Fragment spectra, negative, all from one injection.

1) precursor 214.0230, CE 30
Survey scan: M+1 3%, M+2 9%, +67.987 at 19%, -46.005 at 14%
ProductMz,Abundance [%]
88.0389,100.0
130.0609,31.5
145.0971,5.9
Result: No annotation. tR 95 s.

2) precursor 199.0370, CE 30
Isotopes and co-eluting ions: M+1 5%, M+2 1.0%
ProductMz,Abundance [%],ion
78.9575,30.2,O3P-
88.0389,4.6,
124.9996,100.0,C2H6O4P- (loss of C3H6O2)
130.0496,4.0,
152.9948,10.3,C3H6O5P- (loss of C2H6O)
171.0053,10.4,C3H8O6P- (loss of C2H4)
199.0371,64.0,C5H12O6P- precursor
Result: Tentative composition C5H12O6P-. (p = 0.74). tR 99 s.

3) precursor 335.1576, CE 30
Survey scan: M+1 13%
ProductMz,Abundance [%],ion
101.0229,11.9,C4H5O3-
112.9842,8.3,
131.0814,26.6,C5H11N2O2-
154.0608,7.2,C6H8N3O2-
173.1037,100.0,C6H13N4O2-
Result: Likely formula C12H24N4O7 ([M-H]-, ion C12H23N4O7-). Likely class: Carboxylic acids and derivatives. (p = 0.95). tR 100 s.
Structure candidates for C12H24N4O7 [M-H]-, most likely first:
NC(N)=NCCCC(NCC(=O)C(O)C(O)C(O)CO)C(=O)O, p=0.09
NC(N)=NCCCC(N)C(=O)OCC(=O)C(O)C(O)C(O)CO, p=0.09
N2-Fructopyranosylarginine, N=C(N)NCCCC(NCC1(O)OCC(O)C(O)C1O)C(=O)O, p=0.03
other, p=0.79

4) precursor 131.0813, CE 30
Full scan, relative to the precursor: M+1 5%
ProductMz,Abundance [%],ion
59.0123,16.8,C2H3O2- (loss of C3H8N2)
71.0123,7.9,C3H3O2- (loss of C2H8N2)
73.0280,8.6,C3H5O2- (loss of C2H6N2)
85.0281,5.5,C4H5O2- (loss of CH6N2)
87.0436,9.9,C4H7O2- (loss of CH4N2)
88.0389,100.0,C3H6NO2- (loss of C2H5N)
89.0421,7.6,
101.0231,4.3,
114.0185,5.7,
131.0813,57.5,C5H11N2O2- precursor
Result: Likely formula C5H12N2O2 ([M-H]-, ion C5H11N2O2-). Likely class: Carboxylic acids and derivatives. (p = 0.97). tR 101 s.
Structure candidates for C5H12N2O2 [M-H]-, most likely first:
2-(1-aminoethylamino)propanoic acid, CC(N)NC(C)C(=O)O, p=0.33
other, p=0.67

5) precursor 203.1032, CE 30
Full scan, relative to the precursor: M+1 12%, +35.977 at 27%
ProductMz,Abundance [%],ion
57.9740,7.2,
58.0280,10.8,C2H4NO-
59.0120,12.1,
71.0120,15.3,C3H3O2-
113.0341,8.1,C4H5N2O2- (loss of C4H10O2)
116.0492,6.9,
127.0013,6.9,
131.0815,10.9,C5H11N2O2- (loss of C3H4O2)
132.0650,11.1,C5H10NO3- (loss of C3H5NO)
139.0864,9.8,C7H11N2O- (loss of CH2O2 + H2O)
141.1018,12.4,C7H13N2O- (loss of CH2O3)
143.0812,7.0,C6H11N2O2- (loss of C2H4O2)
144.0653,7.2,C6H10NO3- (loss of C2H5NO)
161.0919,9.2,C6H13N2O3- (loss of C2H2O)
170.0437,6.3,
177.0717,6.5,
185.0925,28.2,C8H13N2O3- (loss of H2O)
203.1033,100.0,C8H15N2O4- precursor
Result: Composition C8H15N2O4-; not identified further. Likely class: Carboxylic acids and derivatives. (p = 1.00). tR 102 s.

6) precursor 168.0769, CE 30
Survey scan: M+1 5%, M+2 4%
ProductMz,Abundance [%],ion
72.0075,8.1,C2H2NO2- (loss of C5H8N2)
78.9574,1.5,
93.0441,2.7,C5H5N2- (loss of C2H5NO2)
95.9327,2.1,
98.0053,2.1,
123.0549,2.3,C6H7N2O- (loss of CH3NO)
150.0659,1.8,C7H8N3O- (loss of H2O)
151.0501,34.9,C7H7N2O2- (loss of NH3)
152.0535,1.6,
168.0769,100.0,C7H10N3O2- precursor
Result: Composition C7H10N3O2-; not identified further. Likely class: Carboxylic acids and derivatives. (p = 1.00). tR 102 s.

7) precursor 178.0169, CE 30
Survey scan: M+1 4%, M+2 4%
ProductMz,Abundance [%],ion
59.0123,4.0,C2H3O2-
70.0283,4.6,C3H4NO-
71.0123,2.7,C3H3O2-
79.9557,3.1,
80.9637,10.5,HO3S- (loss of C5H7NO)
85.0281,1.2,C4H5O2- (loss of CH3NO2S)
87.0073,4.2,C3H3O3- (loss of C2H5NOS)
89.0229,3.7,C3H5O3- (loss of C2H3NOS)
99.0074,1.1,C4H3O3- (loss of CH5NOS)
101.0229,1.1,C4H5O3- (loss of CH3NOS)
106.9794,5.4,C2H3O3S- (loss of C3H5NO)
121.9906,1.3,C2H4NO3S- (loss of C3H4O)
133.9903,1.0,C3H4NO3S- (loss of C2H4O)
134.0599,1.1,
134.0709,2.8,
150.0219,6.4,C4H8NO3S- (loss of CO)
161.0446,5.1,
178.0171,100.0,C5H8NO4S- precursor
Result: Likely formula C5H9NO4S ([M-H]-, ion C5H8NO4S-). Likely class: Organic sulfonic acids and derivatives. (p = 0.99). tR 104 s.
Structure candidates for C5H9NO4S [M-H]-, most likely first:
O=CC=CNCCS(=O)(=O)O (in silico), p=0.07
2-(prop-2-enoylamino)ethanesulfonic acid, C=CC(=O)NCCS(=O)(=O)O, p=0.05
1-(prop-2-enoylamino)ethanesulfonic acid, C=CC(=O)NC(C)S(=O)(=O)O, p=0.05
C=CN(C=O)CCS(=O)(=O)O (in silico), p=0.04
other, p=0.79

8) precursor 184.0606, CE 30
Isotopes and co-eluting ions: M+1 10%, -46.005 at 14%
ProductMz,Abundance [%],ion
71.0124,100.0,C3H3O2-
112.0498,6.6,
141.0907,5.2,
184.0601,7.5,C8H10NO4- precursor
Result: Composition C8H10NO4-; not identified further. (p = 0.99). tR 105 s.

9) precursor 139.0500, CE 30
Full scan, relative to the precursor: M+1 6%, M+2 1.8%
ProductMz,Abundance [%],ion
66.0334,9.7,C4H4N- (loss of C2H3NO2)
78.9575,12.1,
112.0390,100.0,C5H6NO2- (loss of HCN)
113.0425,4.0,
Result: Composition C6H7N2O2-; not identified further. (p = 0.92). tR 105 s.

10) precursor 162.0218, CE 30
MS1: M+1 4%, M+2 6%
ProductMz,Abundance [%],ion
59.0123,59.8,C2H3O2-
70.0279,19.0,C3H4NO- (loss of C2H4O2S)
71.0123,43.6,C3H3O2- (loss of C2H5NOS)
72.9914,9.5,C2HO3- (loss of C3H7NS)
73.0279,70.3,C3H5O2- (loss of C2H3NOS)
75.0067,10.4,
81.0327,4.8,C5H5O- (loss of H3NO2S)
85.0279,31.0,C4H5O2- (loss of CH3NOS)
87.0072,5.9,C3H3O3- (loss of C2H5NS)
89.0227,21.7,C3H5O3- (loss of C2H3NS)
101.0229,26.4,C4H5O3- (loss of CH3NS)
113.0230,27.4,C5H5O3- (loss of H3NS)
116.0701,13.9,
118.0282,11.0,
118.9908,17.4,
119.0484,16.7,
131.0334,12.0,
162.0201,100.0,C5H8NO3S- precursor
Result: Formula only (level 4): ion C5H8NO3S-; adduct uncertain. tR 107 s.

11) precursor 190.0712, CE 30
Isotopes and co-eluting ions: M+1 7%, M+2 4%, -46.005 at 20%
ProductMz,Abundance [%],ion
58.0283,4.8,C2H4NO-
74.0233,5.2,C2H4NO2-
82.0281,6.4,C4H4NO-
102.0546,32.6,C4H8NO2- (loss of C3H4O3)
111.0074,6.8,C5H3O3- (loss of C2H9NO2)
116.0163,8.7,
128.0339,6.3,C5H6NO3- (loss of C2H6O2)
146.0447,100.0,C5H8NO4- (loss of C2H4O)
147.0479,4.2,
162.0219,8.6,
176.0105,17.2,
190.0716,14.5,C7H12NO5- precursor
Result: Composition C7H12NO5-; not identified further. Likely class: Carboxylic acids and derivatives. (p = 1.00). tR 109 s.

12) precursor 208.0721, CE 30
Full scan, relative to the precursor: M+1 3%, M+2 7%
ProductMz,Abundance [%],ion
59.0121,7.4,
66.0331,18.5,C4H4N-
67.0287,31.2,C3H3N2-
70.0284,33.9,C3H4NO-
73.0278,8.1,C3H5O2-
81.0444,54.6,C4H5N2-
84.0438,8.0,C4H6NO-
108.0555,40.3,C5H6N3-
120.0549,17.1,C6H6N3- (loss of C3H4O3)
124.0056,13.8,
136.0866,84.6,C7H10N3- (loss of C2O3)
142.9972,7.7,
146.0709,19.9,C8H8N3- (loss of CH2O3)
161.0448,23.8,
164.0820,100.0,C8H10N3O- (loss of CO2)
208.0721,19.0,C9H10N3O3- precursor
Result: Likely formula C9H11N3O3 ([M-H]-, ion C9H10N3O3-). Likely class: Carboxylic acids and derivatives. (p = 0.92). tR 109 s.
Structure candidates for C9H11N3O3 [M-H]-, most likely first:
O=CC=CNC(Cc1cnc[nH]1)C(=O)O (in silico), p=0.14
other, p=0.86

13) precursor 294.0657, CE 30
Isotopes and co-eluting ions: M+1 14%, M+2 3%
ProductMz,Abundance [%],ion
69.0555,10.9,
84.0438,44.7,C4H6NO-
101.0224,12.5,
128.0341,100.0,C5H6NO3-
131.0812,21.6,
132.0109,40.8,C4H6NO2S-
145.0969,12.9,
174.0213,44.6,C6H8NO3S-
248.0767,19.8,C10H10N5O3- (loss of CH2S)
Result: Formula C11H13N5O3S ([M-H]-), rings plus double bonds: 8. No structure assigned. tR 109 s.

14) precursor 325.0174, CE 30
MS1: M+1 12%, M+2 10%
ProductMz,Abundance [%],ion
64.9507,6.0,HS2-
72.9910,4.6,
74.0055,100.0,C2H4NS-
86.0230,20.1,C3H4NO2-
100.0388,5.5,C4H6NO2-
120.0111,4.2,C3H6NO2S-
128.0340,40.3,C5H6NO3-
132.0111,5.6,C4H6NO2S-
145.0969,7.8,C6H13N2O2-
146.0803,9.0,C6H12NO3-
151.9836,39.1,C3H6NO2S2-
160.0061,23.9,C5H6NO3S-
172.0241,4.7,
173.9855,4.7,C5H4NO4S-
206.0131,33.0,
Result: Likely formula C9H14N2O7S2 ([M-H]-, ion C9H13N2O7S2-). Likely class: Carboxylic acids and derivatives. (p = 0.99). tR 110 s.
Structure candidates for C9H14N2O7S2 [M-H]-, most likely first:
COC(=O)C(=O)NC(CSSCC(N)C(=O)O)C(=O)O (in silico), p=0.13
COC(=O)C(CSSCC(N)C(=O)O)NC(=O)C(=O)O (in silico), p=0.03
other, p=0.84

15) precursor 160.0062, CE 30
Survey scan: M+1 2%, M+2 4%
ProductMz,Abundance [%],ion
59.0123,19.2,C2H3O2-
71.0123,16.6,C3H3O2- (loss of C2H3NOS)
73.0279,44.9,C3H5O2- (loss of C2HNOS)
85.0278,13.1,C4H5O2- (loss of CHNOS)
88.0390,4.5,C3H6NO2- (loss of C2OS)
89.0225,7.1,C3H5O3- (loss of C2HNS)
98.0230,6.9,C4H4NO2- (loss of CH2OS)
101.0229,12.8,C4H5O3- (loss of CHNS)
102.9869,7.0,
113.0231,13.7,C5H5O3- (loss of HNS)
116.0162,100.0,C4H6NOS- (loss of CO2)
116.0486,5.2,
128.0341,17.0,C5H6NO3- (loss of S)
130.9823,24.8,
131.0341,10.1,
131.9833,8.4,
132.9797,5.6,
160.0060,20.5,C5H6NO3S- precursor
Result: Tentative composition C5H6NO3S-. This ion alone may not settle the call. (p = 0.73) May be an in-source fragment of scan 14. tR 113 s.

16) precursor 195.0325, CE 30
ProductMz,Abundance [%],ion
59.0121,4.7,C2H3O2-
75.0072,100.0,C2H3O3-
87.0069,10.2,C3H3O3-
89.0051,30.7,C3H5OS-
99.0071,4.7,C4H3O3- (loss of C2H8O2S)
116.9269,7.6,
129.0178,33.7,C5H5O4- (loss of CH6OS)
159.0285,4.1,C6H7O5- (loss of H4S)
176.8945,51.7,
177.0214,16.2,C6H9O4S- (loss of H2O)
177.0370,4.9,
195.0325,57.0,C6H11O5S- precursor
Result: Likely formula C6H12O5S ([M-H]-, ion C6H11O5S-). (p = 0.94). tR 114 s.
Structure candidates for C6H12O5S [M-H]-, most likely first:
CSCC(O)C(O)C(O)C(=O)O (in silico), p=0.17
6-methylsulfanyloxane-2,3,4,5-tetrol, CSC1OC(O)C(O)C(O)C1O, p=0.04
S-methyl (2R,3R,4R)-2,3,4,5-tetrahydroxypentanethioate, CSC(=O)C(O)C(O)C(O)CO, p=0.04
other, p=0.75

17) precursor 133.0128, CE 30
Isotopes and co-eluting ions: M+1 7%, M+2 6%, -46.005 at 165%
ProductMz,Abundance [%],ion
71.0122,43.6,C3H3O2- (loss of CH2O3)
72.9916,10.6,C2HO3- (loss of C2H4O2)
88.0389,11.2,
89.0227,9.8,C3H5O3- (loss of CO2)
107.0347,6.6,
115.0023,100.0,C4H3O4- (loss of H2O)
115.9194,13.0,
133.0130,42.6,C4H5O5- precursor
Result: Composition C4H5O5-; not identified further. (p = 1.00). tR 115 s.

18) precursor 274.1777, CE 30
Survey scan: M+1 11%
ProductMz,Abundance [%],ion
89.0229,43.0,C3H5O3-
116.9269,8.0,
145.0970,100.0,C6H13N2O2-
186.1601,8.4,C9H20N3O- (loss of C3H4O3)
230.1507,84.1,
256.1663,4.2,
274.1768,14.9,C12H24N3O4- precursor
Result: Likely formula C12H25N3O4 ([M-H]-, ion C12H24N3O4-). Likely class: Carboxylic acids and derivatives. (p = 0.96). tR 117 s.

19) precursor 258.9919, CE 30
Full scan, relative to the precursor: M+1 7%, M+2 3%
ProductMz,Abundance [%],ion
135.0438,10.4,C8H7O2-
179.0342,100.0,C9H7O4- (loss of SO3)
180.0368,5.1,
180.0658,13.9,
199.0072,11.9,
215.0013,6.1,C8H7O5S- (loss of CO2)
258.9914,6.5,C9H7O7S- precursor
Result: Likely formula C9H8O7S ([M-H]-, ion C9H7O7S-). (p = 0.96). tR 120 s.
Structure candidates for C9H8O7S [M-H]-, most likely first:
caffeic acid 3-sulfate, O=C(O)C=Cc1ccc(O)c(OS(=O)(=O)O)c1, p=0.17
Caffeic acid 4-O-sulfate, O=C(O)C=Cc1ccc(OS(=O)(=O)O)c(O)c1, p=0.17
other, p=0.66

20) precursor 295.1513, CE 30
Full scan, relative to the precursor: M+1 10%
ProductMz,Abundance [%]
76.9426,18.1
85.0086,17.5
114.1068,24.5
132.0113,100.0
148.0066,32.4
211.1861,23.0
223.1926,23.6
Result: Unassigned. tR 121 s.

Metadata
Sample origin: Mus musculus
Instrument: Thermo Q Exactive Orbitrap
Treatment: unilateral ischemia-reperfusion (UIR)
Method: negative mode
Material: kidney
Strain: C57BL/6
Time: day 21 after surgery
Data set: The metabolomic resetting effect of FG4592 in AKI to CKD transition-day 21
